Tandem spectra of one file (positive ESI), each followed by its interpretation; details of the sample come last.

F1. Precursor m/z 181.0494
> 70 %: [135.0439 [C8H7O2+ loss of CH2O2]]
30–70 %: [107.0491 [C7H7O+ loss of C2H2O3]]
10–30 %: [79.0544 [C6H7+ loss of C3H2O4],111.0439 [C6H7O2+ loss of C3H2O2],139.0388 [C7H7O3+ loss of C2H2O]]
≤ 10 %: [153.0545 [C8H9O3+ loss of CO],163.0388 [C9H7O3+ loss of H2O]]
Interpretation: Ion formula C9H9O4+; adduct and structure open. Eluted at 1.5 min.

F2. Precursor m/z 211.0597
> 70 %: [165.0545 [C9H9O3+ loss of CH2O2]]
30–70 %: [137.0595 [C8H9O2+ loss of C2H2O3],151.0388 [C8H7O3+ loss of C2H4O2],183.0650 [C9H11O4+ loss of CO],211.0598 [C10H11O5+ precursor]]
≤ 10 %: [95.0490 [C6H7O+ loss of C4H4O4],105.0333 [C7H5O+ loss of C3H6O4],109.0647 [C7H9O+ loss of C3H2O4],123.0439 [C7H7O2+ loss of C3H4O3],139.0752 [C8H11O2+ loss of C2O3],142.0609,179.0338 [C9H7O4+ loss of CH4O],183.0875,193.0493 [C10H9O4+ loss of H2O]]
Interpretation: C10H11O5+; most likely C10H10O5 as [M+H]+. No structure assigned. Eluted at 1.6 min.

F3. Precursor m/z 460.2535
> 70 %: [246.1333 [C11H20NO5+]]
30–70 %: [460.2538 [C22H38NO9+ precursor]]
10–30 %: [81.0699 [C6H9+],84.0808 [C5H10N+],123.1166 [C9H15+],189.0755 [C8H13O5+],216.1229 [C10H18NO4+]]
≤ 10 %: [99.0439 [C5H7O2+],101.0232 [C4H5O3+],102.0912 [C5H12NO+],115.0388 [C5H7O3+],145.0493 [C6H9O4+],272.1486 [C13H22NO5+ loss of C9H16O4]]
Interpretation: Ion formula probably C22H38NO9+. Eluted at 2.1 min.

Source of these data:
Organism or sample type: Homo sapiens
Acquired on: Q Exactive
Run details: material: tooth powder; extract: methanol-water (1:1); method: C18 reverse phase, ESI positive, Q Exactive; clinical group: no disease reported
Data set: phase2 1000 teeth
